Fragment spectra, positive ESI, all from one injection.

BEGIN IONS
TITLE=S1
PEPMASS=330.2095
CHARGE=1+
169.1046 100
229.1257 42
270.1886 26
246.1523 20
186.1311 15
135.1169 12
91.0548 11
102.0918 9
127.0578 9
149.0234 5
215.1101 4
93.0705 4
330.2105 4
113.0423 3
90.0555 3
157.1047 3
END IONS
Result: Likely formula C17H31NO3S ([M+H]+, ion C17H32NO3S+). Class: Carboxylic acids and derivatives. Estimated probability 0.91. tR 10.5 min.
Annotated peaks: m/z 330.2105 precursor | m/z 270.1886 C15H28NOS+ (loss of C2H4O2) | m/z 246.1523 C12H24NO2S+ (loss of C5H8O) | m/z 229.1257 C12H21O2S+ | m/z 186.1311 C10H20NS+ | m/z 169.1046 C10H17S+ | m/z 135.1169 C10H15+ | m/z 127.0578 C7H11S+ | m/z 102.0918 C5H12NO+ | m/z 91.0548 C7H7+

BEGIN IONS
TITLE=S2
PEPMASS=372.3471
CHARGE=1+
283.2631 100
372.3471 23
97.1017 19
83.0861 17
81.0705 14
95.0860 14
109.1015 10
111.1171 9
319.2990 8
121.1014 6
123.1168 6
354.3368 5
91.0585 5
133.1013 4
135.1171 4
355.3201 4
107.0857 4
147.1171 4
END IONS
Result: Ion formula C22H46NO3+; adduct and structure open. Estimated probability 0.94. tR 10.5 min.
Annotated peaks: m/z 372.3471 precursor | m/z 354.3368 C22H44NO2+ (loss of H2O) | m/z 283.2631 C18H35O2+ (loss of C4H11NO) | m/z 135.1171 C10H15+ | m/z 133.1013 C10H13+ | m/z 123.1168 C9H15+ | m/z 121.1014 C9H13+ | m/z 111.1171 C8H15+ | m/z 109.1015 C8H13+ | m/z 97.1017 C7H13+ | m/z 95.0860 C7H11+ | m/z 83.0861 C6H11+ | m/z 81.0705 C6H9+

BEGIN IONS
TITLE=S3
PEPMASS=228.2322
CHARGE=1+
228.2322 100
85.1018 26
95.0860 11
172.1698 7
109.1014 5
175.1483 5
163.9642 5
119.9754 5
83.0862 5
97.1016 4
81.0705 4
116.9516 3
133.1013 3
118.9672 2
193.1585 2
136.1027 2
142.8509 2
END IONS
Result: Likely formula C14H29NO ([M+H]+, ion C14H30NO+). Estimated probability 0.91. tR 10.5 min.
Ranked candidates for C14H29NO [M+H]+: Tetradecanamide, CCCCCCCCCCCCCC(N)=O, p=0.14 | N-dodecylacetamide, CCCCCCCCCCCCNC(C)=O, p=0.03 | none of these, p=0.83
Annotated peaks: m/z 228.2322 precursor | m/z 172.1698 C10H22NO+ (loss of C4H8) | m/z 109.1014 C8H13+ | m/z 97.1016 C7H13+ | m/z 95.0860 C7H11+ | m/z 85.1018 C6H13+ | m/z 83.0862 C6H11+ | m/z 81.0705 C6H9+

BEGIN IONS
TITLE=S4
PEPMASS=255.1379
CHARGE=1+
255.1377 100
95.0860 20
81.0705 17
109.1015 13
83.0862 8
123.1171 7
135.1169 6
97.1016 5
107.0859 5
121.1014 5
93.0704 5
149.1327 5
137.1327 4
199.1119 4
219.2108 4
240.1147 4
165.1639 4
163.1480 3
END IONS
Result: Ion formula C17H19O2+; adduct and structure open. Estimated probability 0.99. tR 10.5 min.
Annotated peaks: m/z 255.1377 precursor | m/z 240.1147 C16H16O2+• | m/z 199.1119 C14H15O+ (loss of C3H4O) | m/z 135.1169 C10H15+ | m/z 123.1171 C9H15+ | m/z 121.1014 C9H13+ | m/z 109.1015 C8H13+ | m/z 107.0859 C8H11+ | m/z 97.1016 C7H13+ | m/z 95.0860 C7H11+ | m/z 93.0704 C7H9+ | m/z 83.0862 C6H11+ | m/z 81.0705 C6H9+

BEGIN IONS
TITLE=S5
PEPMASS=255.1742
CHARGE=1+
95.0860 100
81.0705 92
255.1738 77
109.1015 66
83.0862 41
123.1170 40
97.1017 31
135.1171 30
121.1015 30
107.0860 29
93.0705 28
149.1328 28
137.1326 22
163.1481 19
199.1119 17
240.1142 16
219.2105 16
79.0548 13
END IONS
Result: Ion formula C18H23O+; adduct and structure open. Estimated probability 1.00. tR 10.5 min.
Annotated peaks: m/z 255.1738 precursor | m/z 199.1119 C14H15O+ (loss of C4H8) | m/z 163.1481 C12H19+ (loss of C6H4O) | m/z 149.1328 C11H17+ | m/z 137.1326 C10H17+ | m/z 135.1171 C10H15+ | m/z 123.1170 C9H15+ | m/z 121.1015 C9H13+ | m/z 109.1015 C8H13+ | m/z 107.0860 C8H11+ | m/z 97.1017 C7H13+ | m/z 95.0860 C7H11+ | m/z 93.0705 C7H9+ | m/z 83.0862 C6H11+ | m/z 81.0705 C6H9+ | m/z 79.0548 C6H7+

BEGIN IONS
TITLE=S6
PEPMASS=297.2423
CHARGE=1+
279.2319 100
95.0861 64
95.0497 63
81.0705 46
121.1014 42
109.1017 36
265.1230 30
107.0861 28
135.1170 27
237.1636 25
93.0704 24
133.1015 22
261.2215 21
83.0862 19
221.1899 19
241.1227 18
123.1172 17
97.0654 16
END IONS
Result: Ion formula C18H33O3+; adduct and structure open. Estimated probability 1.00. tR 10.5 min.
Annotated peaks: m/z 279.2319 C18H31O2+ (loss of H2O) | m/z 261.2215 C18H29O+ (loss of 2 H2O) | m/z 221.1899 C15H25O+ (loss of C3H8O2) | m/z 135.1170 C10H15+ | m/z 133.1015 C10H13+ | m/z 123.1172 C9H15+ | m/z 121.1014 C9H13+ | m/z 109.1017 C8H13+ | m/z 107.0861 C8H11+ | m/z 97.0654 C6H9O+ | m/z 95.0861 C7H11+ | m/z 95.0497 C6H7O+ | m/z 93.0704 C7H9+ | m/z 83.0862 C6H11+ | m/z 81.0705 C6H9+

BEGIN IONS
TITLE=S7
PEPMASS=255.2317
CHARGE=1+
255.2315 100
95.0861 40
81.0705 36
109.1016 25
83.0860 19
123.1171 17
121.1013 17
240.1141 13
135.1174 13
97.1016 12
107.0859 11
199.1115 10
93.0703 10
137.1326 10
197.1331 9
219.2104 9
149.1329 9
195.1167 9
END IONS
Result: Ion formula C16H31O2+; adduct and structure open. Estimated probability 1.00. tR 10.5 min.
Annotated peaks: m/z 255.2315 precursor | m/z 137.1326 C10H17+ | m/z 135.1174 C10H15+ | m/z 123.1171 C9H15+ | m/z 121.1013 C9H13+ | m/z 109.1016 C8H13+ | m/z 107.0859 C8H11+ | m/z 97.1016 C7H13+ | m/z 95.0861 C7H11+ | m/z 93.0703 C7H9+ | m/z 83.0860 C6H11+ | m/z 81.0705 C6H9+

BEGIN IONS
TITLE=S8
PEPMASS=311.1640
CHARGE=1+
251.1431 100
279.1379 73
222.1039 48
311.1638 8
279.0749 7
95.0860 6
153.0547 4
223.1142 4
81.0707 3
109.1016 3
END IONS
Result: Ion formula C20H23O3+; adduct and structure open. Estimated probability 0.99. tR 10.5 min.
Annotated peaks: m/z 311.1638 precursor | m/z 279.1379 C19H19O2+ (loss of CH4O) | m/z 251.1431 C18H19O+ (loss of C2H4O2) | m/z 222.1039 C16H14O+• | m/z 95.0860 C7H11+

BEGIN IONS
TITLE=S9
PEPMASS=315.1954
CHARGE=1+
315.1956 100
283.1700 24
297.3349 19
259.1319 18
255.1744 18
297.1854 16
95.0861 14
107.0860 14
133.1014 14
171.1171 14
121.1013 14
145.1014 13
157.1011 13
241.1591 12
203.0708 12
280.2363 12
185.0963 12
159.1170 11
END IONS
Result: Ion formula C20H27O3+; adduct and structure open. Estimated probability 1.00. tR 10.6 min.
Annotated peaks: m/z 315.1956 precursor | m/z 297.1854 C20H25O2+ (loss of H2O) | m/z 283.1700 C19H23O2+ (loss of CH4O) | m/z 255.1744 C18H23O+ (loss of C2H4O2) | m/z 241.1591 C17H21O+ (loss of C3H6O2) | m/z 203.0708 C12H11O3+ | m/z 185.0963 C13H13O+ | m/z 171.1171 C13H15+ | m/z 159.1170 C12H15+ | m/z 157.1011 C12H13+ | m/z 145.1014 C11H13+ | m/z 133.1014 C10H13+ | m/z 121.1013 C9H13+ | m/z 107.0860 C8H11+ | m/z 95.0861 C7H11+

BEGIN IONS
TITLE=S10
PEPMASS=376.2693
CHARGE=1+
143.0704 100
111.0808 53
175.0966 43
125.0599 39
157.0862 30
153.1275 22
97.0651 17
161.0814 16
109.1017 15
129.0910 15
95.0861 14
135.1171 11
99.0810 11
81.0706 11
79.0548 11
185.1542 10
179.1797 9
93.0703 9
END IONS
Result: Likely formula C19H34O6 ([M+NH4]+, ion C19H38NO6+). Class: Fatty Acyls. Estimated probability 0.97. tR 10.6 min.
Annotated peaks: m/z 185.1542 C11H21O2+ | m/z 179.1797 C13H23+ | m/z 175.0966 C8H15O4+ | m/z 161.0814 C7H13O4+ | m/z 157.0862 C8H13O3+ | m/z 153.1275 C10H17O+ | m/z 143.0704 C7H11O3+ | m/z 135.1171 C10H15+ | m/z 129.0910 C7H13O2+ | m/z 125.0599 C7H9O2+ | m/z 111.0808 C7H11O+ | m/z 109.1017 C8H13+ | m/z 99.0810 C6H11O+ | m/z 97.0651 C6H9O+ | m/z 95.0861 C7H11+ | m/z 93.0703 C7H9+ | m/z 81.0706 C6H9+ | m/z 79.0548 C6H7+

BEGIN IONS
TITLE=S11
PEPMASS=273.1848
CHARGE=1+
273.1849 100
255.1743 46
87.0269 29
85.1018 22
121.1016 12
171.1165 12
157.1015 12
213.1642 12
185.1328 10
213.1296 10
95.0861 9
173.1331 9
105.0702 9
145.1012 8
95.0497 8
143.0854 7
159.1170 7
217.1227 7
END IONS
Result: Ion formula C18H25O2+; adduct and structure open. Estimated probability 1.00. tR 10.6 min.
Annotated peaks: m/z 273.1849 precursor | m/z 255.1743 C18H23O+ (loss of H2O) | m/z 217.1227 C14H17O2+ (loss of C4H8) | m/z 213.1642 C16H21+ (loss of C2H4O2) | m/z 185.1328 C14H17+ (loss of C4H8O2) | m/z 173.1331 C13H17+ | m/z 171.1165 C13H15+ | m/z 159.1170 C12H15+ | m/z 157.1015 C12H13+ | m/z 145.1012 C11H13+ | m/z 143.0854 C11H11+ | m/z 121.1016 C9H13+ | m/z 105.0702 C8H9+ | m/z 95.0861 C7H11+ | m/z 95.0497 C6H7O+ | m/z 85.1018 C6H13+

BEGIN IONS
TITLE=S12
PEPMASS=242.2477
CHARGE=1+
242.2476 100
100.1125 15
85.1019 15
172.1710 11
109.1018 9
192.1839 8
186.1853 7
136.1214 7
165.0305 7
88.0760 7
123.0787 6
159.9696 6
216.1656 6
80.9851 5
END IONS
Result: Ion formula C15H32NO+; adduct and structure open. Estimated probability 0.92. tR 10.6 min.
Annotated peaks: m/z 242.2476 precursor | m/z 186.1853 C11H24NO+ (loss of C4H8) | m/z 172.1710 C10H22NO+ (loss of C5H10) | m/z 109.1018 C8H13+ | m/z 100.1125 C6H14N+ | m/z 88.0760 C4H10NO+ | m/z 85.1019 C6H13+

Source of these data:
Source given for the study: environmental samples
Acquired on: Q Exactive
Preparation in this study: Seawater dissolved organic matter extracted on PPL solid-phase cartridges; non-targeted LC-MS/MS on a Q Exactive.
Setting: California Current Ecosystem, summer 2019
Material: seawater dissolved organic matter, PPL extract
Extract: PPL solid-phase extraction
Study: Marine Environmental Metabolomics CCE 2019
